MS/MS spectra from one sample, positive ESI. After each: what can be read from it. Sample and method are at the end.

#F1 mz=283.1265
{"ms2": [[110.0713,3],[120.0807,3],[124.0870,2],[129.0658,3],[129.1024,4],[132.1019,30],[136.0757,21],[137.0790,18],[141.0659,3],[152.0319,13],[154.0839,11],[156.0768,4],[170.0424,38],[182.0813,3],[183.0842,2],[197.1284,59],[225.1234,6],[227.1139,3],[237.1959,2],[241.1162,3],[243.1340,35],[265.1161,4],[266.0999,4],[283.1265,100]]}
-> C11H20N2NaO5+; most likely C11H20N2O5 as [M+Na]+. No structure assigned. Likely class: Carboxylic acids and derivatives. Confidence 0.99. RT = 0.7 min.
Peak assignments: 283.1265 C11H20N2NaO5+ precursor; 266.0999 C11H17NNaO5+ (NH3 lost); 265.1161 C11H18N2NaO4+ (H2O lost); 243.1340 C11H19N2O4+ (HNaO lost); 241.1162 C9H18N2NaO4+ (C2H2O lost); 225.1234 C11H17N2O3+ (H3NaO2 lost); 197.1284 C10H17N2O2+ (CH3NaO3 lost); 182.0813 C9H12NO3+; 170.0424 C5H9NNaO4+; 154.0839 C6H13NNaO2+; 152.0319 C5H7NNaO3+; 141.0659 C6H9N2O2+; 136.0757 C8H10NO+; 132.1019 C6H14NO2+; 129.0658 C5H9N2O2+

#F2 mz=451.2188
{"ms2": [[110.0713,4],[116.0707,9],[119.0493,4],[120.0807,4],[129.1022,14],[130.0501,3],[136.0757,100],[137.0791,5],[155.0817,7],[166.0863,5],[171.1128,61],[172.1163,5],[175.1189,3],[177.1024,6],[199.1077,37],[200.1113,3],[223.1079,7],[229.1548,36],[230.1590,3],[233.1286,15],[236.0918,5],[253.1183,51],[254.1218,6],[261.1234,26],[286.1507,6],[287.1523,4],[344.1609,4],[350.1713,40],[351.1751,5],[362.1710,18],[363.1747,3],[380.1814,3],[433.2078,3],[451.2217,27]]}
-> C21H31N4O7+; most likely C21H30N4O7 as [M+H]+. No structure assigned. Likely class: Polypeptides. Confidence 1.00. RT = 0.9 min.
Peak assignments: 451.2217 C21H31N4O7+ precursor; 362.1710 C18H24N3O5+ (C3H7NO2 lost); 350.1713 C17H24N3O5+; 344.1609 C18H22N3O4+; 261.1234 C14H17N2O3+; 253.1183 C12H17N2O4+; 236.0918 C12H14NO4+; 233.1286 C13H17N2O2+; 229.1548 C11H21N2O3+; 223.1079 C11H15N2O3+; 199.1077 C9H15N2O3+; 177.1024 C10H13N2O+; 171.1128 C8H15N2O2+; 166.0863 C9H12NO2+; 155.0817 C7H11N2O2+; 136.0757 C8H10NO+; 119.0493 C8H7O+; 116.0707 C5H10NO2+; 110.0713 C5H8N3+

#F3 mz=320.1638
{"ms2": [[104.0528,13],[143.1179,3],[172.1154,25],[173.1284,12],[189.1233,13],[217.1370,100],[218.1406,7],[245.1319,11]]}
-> C13H26N3O4S+; most likely C13H25N3O4S as [M+H]+. No structure assigned. Likely class: Carboxylic acids and derivatives. Confidence 1.00. RT = 1.0 min.
Chance of each structure for C13H25N3O4S [M+H]+: Met-Leu-Gly, CSCCC(N)C(=O)NC(CC(C)C)C(=O)NCC(=O)O (11%); Met-Ile-Gly, CCC(C)C(NC(=O)C(N)CCSC)C(=O)NCC(=O)O (8%); none of these (81%)
Peak assignments: 245.1319 C11H21N2O2S+ (C2H5NO2 lost); 217.1370 C10H21N2OS+; 189.1233 C8H17N2O3+; 173.1284 C8H17N2O2+; 172.1154 C9H18NS+; 104.0528 C4H10NS+

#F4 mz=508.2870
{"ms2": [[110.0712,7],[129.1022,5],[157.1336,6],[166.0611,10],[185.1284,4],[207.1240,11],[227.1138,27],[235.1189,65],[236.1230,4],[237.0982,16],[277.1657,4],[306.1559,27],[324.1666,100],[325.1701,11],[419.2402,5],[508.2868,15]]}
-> C23H38N7O6+; most likely C23H37N7O6 as [M+H]+. No structure assigned. Likely class: Polypeptides. Confidence 1.00. RT = 1.3 min.
Chance of each structure for C23H37N7O6 [M+H]+: CC(C)CC(NC(=O)C(C)N)C(=O)N1CCCC1C(=O)NC(Cc1c[nH]cn1)C(=O)NC(C)C(=O)O (18%); CCC(C)C(NC(=O)C(C)N)C(=O)N1CCCC1C(=O)NC(Cc1cnc[nH]1)C(=O)NC(C)C(=O)O (in silico) (3%); none of these (79%)
Peak assignments: 508.2868 C23H38N7O6+ precursor; 419.2402 C20H31N6O4+ (C3H7NO2 lost); 324.1666 C14H22N5O4+; 306.1559 C14H20N5O3+; 237.0982 C10H13N4O3+; 235.1189 C11H15N4O2+; 227.1138 C9H15N4O3+; 207.1240 C10H15N4O+; 166.0611 C7H8N3O2+; 157.1336 C8H17N2O+; 110.0712 C5H8N3+

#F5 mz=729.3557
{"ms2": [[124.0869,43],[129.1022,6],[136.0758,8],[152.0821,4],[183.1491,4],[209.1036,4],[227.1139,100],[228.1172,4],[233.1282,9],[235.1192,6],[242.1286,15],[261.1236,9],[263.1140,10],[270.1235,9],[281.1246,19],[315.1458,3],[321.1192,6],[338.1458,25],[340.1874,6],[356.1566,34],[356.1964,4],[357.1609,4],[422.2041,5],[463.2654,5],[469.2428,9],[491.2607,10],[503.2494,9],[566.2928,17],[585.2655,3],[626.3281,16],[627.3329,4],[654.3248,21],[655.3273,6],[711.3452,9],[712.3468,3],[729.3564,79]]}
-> C34H49N8O10+; most likely C34H48N8O10 as [M+H]+. No structure assigned. Likely class: Polypeptides. Confidence 0.98. RT = 1.6 min.
Peak assignments: 729.3564 C34H49N8O10+ precursor; 711.3452 C34H47N8O9+ (H2O lost); 654.3248 C32H44N7O8+ (C2H5NO2 lost); 566.2928 C25H40N7O8+; 503.2494 C25H35N4O7+; 281.1246 C12H17N4O4+; 270.1235 C15H16N3O2+; 263.1140 C12H15N4O3+; 261.1236 C14H17N2O3+; 242.1286 C14H16N3O+; 235.1192 C11H15N4O2+; 233.1282 C13H17N2O2+; 227.1139 C9H15N4O3+; 209.1036 C9H13N4O2+; 136.0758 C8H10NO+; 124.0869 C6H10N3+

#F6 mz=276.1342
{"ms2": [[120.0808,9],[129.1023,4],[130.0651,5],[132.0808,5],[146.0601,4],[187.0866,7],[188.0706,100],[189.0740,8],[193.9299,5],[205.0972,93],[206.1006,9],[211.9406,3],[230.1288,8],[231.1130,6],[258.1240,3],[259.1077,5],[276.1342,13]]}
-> The ion is C14H18N3O3+. Likely class: Carboxylic acids and derivatives. Confidence 1.00. RT = 1.7 min.
Peak assignments: 276.1342 C14H18N3O3+ precursor; 259.1077 C14H15N2O3+ (NH3 lost); 231.1130 C13H15N2O2+ (CH3NO lost); 230.1288 C13H16N3O+ (CH2O2 lost); 205.0972 C11H13N2O2+ (C3H5NO lost); 188.0706 C11H10NO2+ (C3H8N2O lost); 187.0866 C11H11N2O+ (C3H7NO2 lost); 132.0808 C9H10N+; 130.0651 C9H8N+

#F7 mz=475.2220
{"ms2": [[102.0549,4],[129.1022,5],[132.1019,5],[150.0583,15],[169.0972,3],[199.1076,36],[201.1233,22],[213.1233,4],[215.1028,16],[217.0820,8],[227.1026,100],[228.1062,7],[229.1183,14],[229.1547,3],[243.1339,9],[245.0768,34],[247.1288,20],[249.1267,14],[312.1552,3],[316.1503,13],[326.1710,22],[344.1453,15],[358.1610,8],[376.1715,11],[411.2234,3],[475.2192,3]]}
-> C20H35N4O7S+; most likely C20H34N4O7S as [M+H]+. No structure assigned. Confidence 0.96. RT = 1.8 min.
Peak assignments: 475.2192 C20H35N4O7S+ precursor; 358.1610 C15H24N3O7+; 344.1453 C14H22N3O7+; 326.1710 C15H24N3O5+; 316.1503 C13H22N3O6+; 247.1288 C10H19N2O5+; 245.0768 C9H13N2O6+; 243.1339 C11H19N2O4+; 229.1183 C10H17N2O4+; 227.1026 C10H15N2O4+; 217.0820 C8H13N2O5+; 215.1028 C9H15N2O4+; 213.1233 C10H17N2O3+; 201.1233 C9H17N2O3+; 199.1076 C9H15N2O3+; 150.0583 C5H12NO2S+; 132.1019 C6H14NO2+; 102.0549 C4H8NO2+

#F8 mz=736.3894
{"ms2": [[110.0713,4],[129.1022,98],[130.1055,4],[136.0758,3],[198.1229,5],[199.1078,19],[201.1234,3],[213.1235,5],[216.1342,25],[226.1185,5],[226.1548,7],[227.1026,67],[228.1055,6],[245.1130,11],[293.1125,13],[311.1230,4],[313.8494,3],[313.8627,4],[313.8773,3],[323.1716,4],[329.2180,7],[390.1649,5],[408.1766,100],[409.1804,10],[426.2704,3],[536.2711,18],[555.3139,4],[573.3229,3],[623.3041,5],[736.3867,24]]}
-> C34H54N7O11+; most likely C34H53N7O11 as [M+H]+. No structure assigned. Likely class: Carboxylic acids and derivatives. Confidence 0.97. RT = 1.8 min.
Peak assignments: 736.3867 C34H54N7O11+ precursor; 623.3041 C28H43N6O10+; 536.2711 C25H38N5O8+; 408.1766 C19H26N3O7+; 329.2180 C15H29N4O4+; 245.1130 C10H17N2O5+; 227.1026 C10H15N2O4+; 226.1548 C11H20N3O2+; 226.1185 C10H16N3O3+; 216.1342 C9H18N3O3+; 213.1235 C10H17N2O3+; 199.1078 C9H15N2O3+

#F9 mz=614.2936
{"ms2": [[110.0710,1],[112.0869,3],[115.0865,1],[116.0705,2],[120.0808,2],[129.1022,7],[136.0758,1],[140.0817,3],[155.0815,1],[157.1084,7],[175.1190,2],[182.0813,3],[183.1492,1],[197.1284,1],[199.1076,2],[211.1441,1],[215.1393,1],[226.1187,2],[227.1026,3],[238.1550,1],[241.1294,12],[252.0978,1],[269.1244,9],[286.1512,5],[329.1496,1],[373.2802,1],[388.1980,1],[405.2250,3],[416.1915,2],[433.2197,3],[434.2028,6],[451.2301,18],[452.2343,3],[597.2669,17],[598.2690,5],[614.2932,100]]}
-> C29H40N7O8+; most likely C29H39N7O8 as [M+H]+. No structure assigned. Likely class: Polypeptides. Confidence 1.00. RT = 2.0 min.
Chance of each structure for C29H39N7O8 [M+H]+: N=C(N)NCCCC(N)C(=O)NC(CCC(=O)O)C(=O)NC(Cc1ccccc1)C(=O)NC(Cc1ccc(O)cc1)C(=O)O (in silico) (16%); none of these (84%)
Peak assignments: 614.2932 C29H40N7O8+ precursor; 597.2669 C29H37N6O8+ (NH3 lost); 451.2301 C20H31N6O6+; 434.2028 C20H28N5O6+; 433.2197 C20H29N6O5+; 416.1915 C17H28N4O8+•; 329.1496 C18H21N2O4+; 286.1512 C11H20N5O4+; 252.0978 C11H14N3O4+; 241.1294 C10H17N4O3+; 238.1550 C12H20N3O2+; 227.1026 C10H15N2O4+; 226.1187 C10H16N3O3+; 215.1393 C10H19N2O3+; 211.1441 C11H19N2O2+; 199.1076 C9H15N2O3+; 197.1284 C10H17N2O2+; 183.1492 C10H19N2O+; 182.0813 C9H12NO3+; 175.1190 C6H15N4O2+; 157.1084 C6H13N4O+; 155.0815 C7H11N2O2+; 140.0817 C6H10N3O+; 136.0758 C8H10NO+; 116.0705 C5H10NO2+; 115.0865 C5H11N2O+; 112.0869 C5H10N3+; 110.0710 C5H8N3+

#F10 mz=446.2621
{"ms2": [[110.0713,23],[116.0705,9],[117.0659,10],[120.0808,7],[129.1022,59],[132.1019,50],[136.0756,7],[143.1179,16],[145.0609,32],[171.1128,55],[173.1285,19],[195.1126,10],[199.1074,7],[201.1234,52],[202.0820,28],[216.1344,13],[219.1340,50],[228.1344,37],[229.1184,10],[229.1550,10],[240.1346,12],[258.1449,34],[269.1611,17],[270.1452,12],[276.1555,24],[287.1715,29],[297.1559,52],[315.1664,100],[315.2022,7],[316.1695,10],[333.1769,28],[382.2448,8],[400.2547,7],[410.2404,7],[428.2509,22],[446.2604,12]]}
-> C19H36N5O7+; most likely C19H35N5O7 as [M+H]+. No structure assigned. Likely class: Polypeptides. Confidence 0.97. RT = 2.0 min.
Peak assignments: 446.2604 C19H36N5O7+ precursor; 428.2509 C19H34N5O6+ (H2O lost); 410.2404 C19H32N5O5+ (2 H2O lost); 400.2547 C18H34N5O5+ (CH2O2 lost); 382.2448 C18H32N5O4+ (CH2O2 + H2O lost); 333.1769 C13H25N4O6+; 315.2022 C14H27N4O4+; 315.1664 C13H23N4O5+; 297.1559 C13H21N4O4+; 287.1715 C12H23N4O4+; 276.1555 C11H22N3O5+; 270.1452 C12H20N3O4+; 269.1611 C12H21N4O3+; 258.1449 C11H20N3O4+; 240.1346 C11H18N3O3+; 229.1550 C11H21N2O3+; 229.1184 C10H17N2O4+; 228.1344 C10H18N3O3+; 219.1340 C9H19N2O4+; 216.1344 C9H18N3O3+; 202.0820 C7H12N3O4+; 201.1234 C9H17N2O3+; 199.1074 C9H15N2O3+; 195.1126 C10H15N2O2+; 173.1285 C8H17N2O2+; 171.1128 C8H15N2O2+; 145.0609 C5H9N2O3+; 143.1179 C7H15N2O+; 136.0756 C8H10NO+; 132.1019 C6H14NO2+; 117.0659 C4H9N2O2+; 116.0705 C5H10NO2+; 110.0713 C5H8N3+

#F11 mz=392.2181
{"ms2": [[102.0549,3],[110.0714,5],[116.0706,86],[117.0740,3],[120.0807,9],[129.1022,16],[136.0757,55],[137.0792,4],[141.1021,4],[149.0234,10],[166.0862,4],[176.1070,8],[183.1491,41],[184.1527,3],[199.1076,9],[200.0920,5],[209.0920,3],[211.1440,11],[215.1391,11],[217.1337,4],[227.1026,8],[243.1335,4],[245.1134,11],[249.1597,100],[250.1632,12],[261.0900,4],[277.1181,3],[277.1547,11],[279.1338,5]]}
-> C20H30N3O5+; most likely C20H29N3O5 as [M+H]+. No structure assigned. Confidence 0.98. RT = 2.0 min.
Peak assignments: 279.1338 C14H19N2O4+; 277.1547 C15H21N2O3+; 249.1597 C14H21N2O2+; 245.1134 C10H17N2O5+; 243.1335 C11H19N2O4+; 227.1026 C10H15N2O4+; 217.1337 C13H17N2O+; 215.1391 C10H19N2O3+; 211.1440 C11H19N2O2+; 200.0920 C9H14NO4+; 199.1076 C9H15N2O3+; 183.1491 C10H19N2O+; 176.1070 C11H14NO+; 149.0234 C8H5O3+; 136.0757 C8H10NO+; 116.0706 C5H10NO2+; 110.0714 C5H8N3+

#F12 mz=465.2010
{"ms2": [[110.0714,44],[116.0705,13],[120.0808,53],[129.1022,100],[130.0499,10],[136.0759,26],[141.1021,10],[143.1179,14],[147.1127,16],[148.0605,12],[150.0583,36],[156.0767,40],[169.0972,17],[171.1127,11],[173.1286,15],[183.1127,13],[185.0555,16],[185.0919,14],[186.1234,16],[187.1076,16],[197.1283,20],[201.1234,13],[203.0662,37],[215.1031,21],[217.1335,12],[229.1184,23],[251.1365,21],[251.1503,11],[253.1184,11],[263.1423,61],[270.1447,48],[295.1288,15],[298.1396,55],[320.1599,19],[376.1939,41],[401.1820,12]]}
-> C18H33N4O8S+; most likely C18H32N4O8S as [M+H]+. No structure assigned. Likely class: Polypeptides. Confidence 0.95. RT = 2.1 min.
Peak assignments: 320.1599 C16H22N3O4+; 298.1396 C13H20N3O5+; 295.1288 C14H19N2O5+; 270.1447 C12H20N3O4+; 263.1423 C11H23N2O3S+; 253.1184 C12H17N2O4+; 251.1503 C12H19N4O2+; 229.1184 C10H17N2O4+; 217.1335 C13H17N2O+; 215.1031 C9H15N2O4+; 203.0662 C7H11N2O5+; 201.1234 C9H17N2O3+; 197.1283 C10H17N2O2+; 187.1076 C8H15N2O3+; 186.1234 C8H16N3O2+; 185.0919 C8H13N2O3+; 185.0555 C7H9N2O4+; 183.1127 C9H15N2O2+; 173.1286 C8H17N2O2+; 171.1127 C8H15N2O2+; 169.0972 C8H13N2O2+; 156.0767 C6H10N3O2+; 150.0583 C5H12NO2S+; 148.0605 C5H10NO4+; 147.1127 C6H15N2O2+; 143.1179 C7H15N2O+; 141.1021 C7H13N2O+; 136.0759 C8H10NO+; 130.0499 C5H8NO3+; 116.0705 C5H10NO2+; 110.0714 C5H8N3+

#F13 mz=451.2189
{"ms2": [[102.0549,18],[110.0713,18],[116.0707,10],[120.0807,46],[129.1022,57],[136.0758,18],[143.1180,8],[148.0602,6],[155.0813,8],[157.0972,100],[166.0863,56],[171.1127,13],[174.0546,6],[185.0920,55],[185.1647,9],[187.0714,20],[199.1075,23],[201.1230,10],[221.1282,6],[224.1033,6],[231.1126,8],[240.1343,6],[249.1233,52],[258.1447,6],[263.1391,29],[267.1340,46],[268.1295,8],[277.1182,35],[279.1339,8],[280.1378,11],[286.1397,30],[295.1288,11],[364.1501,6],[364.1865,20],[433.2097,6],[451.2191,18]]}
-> C21H31N4O7+; most likely C21H30N4O7 as [M+H]+. No structure assigned. Likely class: Polypeptides. Confidence 0.98. RT = 2.2 min.
Chance of each structure for C21H30N4O7 [M+H]+: CC(O)C(NC(=O)C1CCCN1C(=O)C(N)CO)C(=O)NC(Cc1ccccc1)C(=O)O (in silico) (10%); none of these (90%)
Peak assignments: 451.2191 C21H31N4O7+ precursor; 433.2097 C21H29N4O6+ (H2O lost); 364.1865 C18H26N3O5+ (C3H5NO2 lost); 364.1501 C17H22N3O6+ (C4H9NO lost); 295.1288 C14H19N2O5+; 286.1397 C12H20N3O5+; 279.1339 C14H19N2O4+; 277.1182 C14H17N2O4+; 268.1295 C12H18N3O4+; 267.1340 C13H19N2O4+; 263.1391 C14H19N2O3+; 258.1447 C11H20N3O4+; 249.1233 C13H17N2O3+; 240.1343 C11H18N3O3+; 231.1126 C13H15N2O2+; 224.1033 C10H14N3O3+; 221.1282 C12H17N2O2+; 201.1230 C9H17N2O3+; 199.1075 C9H15N2O3+; 187.0714 C7H11N2O4+; 185.1647 C10H21N2O+; 185.0920 C8H13N2O3+; 174.0546 C10H8NO2+; 171.1127 C8H15N2O2+; 166.0863 C9H12NO2+; 157.0972 C7H13N2O2+; 155.0813 C7H11N2O2+; 148.0602 C5H10NO4+; 143.1180 C7H15N2O+; 136.0758 C8H10NO+; 116.0707 C5H10NO2+; 110.0713 C5H8N3+; 102.0549 C4H8NO2+

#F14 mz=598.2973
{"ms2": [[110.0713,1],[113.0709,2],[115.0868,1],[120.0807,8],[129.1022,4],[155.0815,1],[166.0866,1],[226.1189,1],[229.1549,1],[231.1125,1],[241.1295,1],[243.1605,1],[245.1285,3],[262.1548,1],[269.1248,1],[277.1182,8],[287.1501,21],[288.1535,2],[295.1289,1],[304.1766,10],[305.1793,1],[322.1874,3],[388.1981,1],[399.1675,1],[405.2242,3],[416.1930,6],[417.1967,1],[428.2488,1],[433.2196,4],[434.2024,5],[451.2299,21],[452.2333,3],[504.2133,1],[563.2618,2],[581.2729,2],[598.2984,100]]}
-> C29H40N7O7+; most likely C29H39N7O7 as [M+H]+. No structure assigned. Likely class: Polypeptides. Confidence 0.99. RT = 2.3 min.
Chance of each structure for C29H39N7O7 [M+H]+: N=C(N)NCCCC(NC(=O)C(N)Cc1ccccc1)C(=O)NC(CCC(=O)O)C(=O)NC(Cc1ccccc1)C(=O)O (in silico) (17%); none of these (83%)
Peak assignments: 598.2984 C29H40N7O7+ precursor; 581.2729 C29H37N6O7+ (NH3 lost); 563.2618 C29H35N6O6+ (H2O + NH3 lost); 451.2299 C20H31N6O6+; 434.2024 C20H28N5O6+; 433.2196 C20H29N6O5+; 416.1930 C20H26N5O5+; 405.2242 C19H29N6O4+; 399.1675 C20H23N4O5+; 388.1981 C19H26N5O4+; 295.1289 C14H19N2O5+; 277.1182 C14H17N2O4+; 269.1248 C11H17N4O4+; 262.1548 C14H20N3O2+; 245.1285 C14H17N2O2+; 243.1605 C14H19N4+; 241.1295 C10H17N4O3+; 231.1125 C13H15N2O2+; 229.1549 C11H21N2O3+; 226.1189 C10H16N3O3+; 155.0815 C7H11N2O2+; 115.0868 C5H11N2O+; 113.0709 C5H9N2O+; 110.0713 C5H8N3+

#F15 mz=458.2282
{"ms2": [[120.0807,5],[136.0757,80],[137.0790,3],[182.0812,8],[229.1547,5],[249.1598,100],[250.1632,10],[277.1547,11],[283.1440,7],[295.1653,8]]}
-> C24H32N3O6+; most likely C24H31N3O6 as [M+H]+. No structure assigned. Likely class: Polypeptides. Confidence 1.00. RT = 2.5 min.
Peak assignments: 295.1653 C15H23N2O4+; 283.1440 C17H19N2O2+; 277.1547 C15H21N2O3+; 249.1598 C14H21N2O2+; 229.1547 C11H21N2O3+; 182.0812 C9H12NO3+; 136.0757 C8H10NO+

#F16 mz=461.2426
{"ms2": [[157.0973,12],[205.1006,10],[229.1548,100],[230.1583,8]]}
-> The ion is C20H37N4O6S+. Likely class: Carboxylic acids and derivatives. Confidence 0.99. RT = 2.5 min.
Peak assignments: 229.1548 C11H21N2O3+; 157.0973 C7H13N2O2+

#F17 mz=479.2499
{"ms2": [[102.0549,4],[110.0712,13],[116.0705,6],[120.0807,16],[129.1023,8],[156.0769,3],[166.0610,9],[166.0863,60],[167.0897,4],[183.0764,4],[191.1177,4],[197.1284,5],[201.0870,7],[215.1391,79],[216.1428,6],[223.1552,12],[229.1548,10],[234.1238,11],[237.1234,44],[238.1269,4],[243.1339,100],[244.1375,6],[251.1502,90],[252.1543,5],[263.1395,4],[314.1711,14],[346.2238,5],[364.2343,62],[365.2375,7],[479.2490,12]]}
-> C23H35N4O7+; most likely C23H34N4O7 as [M+H]+. No structure assigned. Confidence 0.98. RT = 2.6 min.
Peak assignments: 479.2490 C23H35N4O7+ precursor; 346.2238 C17H32NO6+; 314.1711 C14H24N3O5+; 251.1502 C12H19N4O2+; 243.1339 C11H19N2O4+; 237.1234 C12H17N2O3+; 234.1238 C12H16N3O2+; 229.1548 C11H21N2O3+; 215.1391 C10H19N2O3+; 201.0870 C8H13N2O4+; 197.1284 C10H17N2O2+; 183.0764 C8H11N2O3+; 166.0863 C9H12NO2+; 166.0610 C7H8N3O2+; 116.0705 C5H10NO2+; 110.0712 C5H8N3+

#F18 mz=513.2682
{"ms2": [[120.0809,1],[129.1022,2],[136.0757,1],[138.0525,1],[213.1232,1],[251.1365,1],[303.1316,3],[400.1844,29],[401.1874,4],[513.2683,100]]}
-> C25H38N4NaO6+; most likely C25H38N4O6 as [M+Na]+. No structure assigned. Confidence 0.98. RT = 2.7 min.
Peak assignments: 513.2683 C25H38N4NaO6+ precursor; 400.1844 C19H27N3NaO5+; 303.1316 C14H20N2NaO4+; 251.1365 C11H20N2NaO3+; 138.0525 C5H9NNaO2+; 136.0757 C8H10NO+

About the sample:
Source: Pleomorphomonas sp. CF100
MS platform: Q Exactive
This injection: medium: R2A; material: culture supernatant; extract: methanol-water (1:1); strain: Pleomorphomonas sp. CF100; method: C18 reverse phase, positive mode, Q Exactive
Study: Populus trees 153 microbial isolates
MassIVE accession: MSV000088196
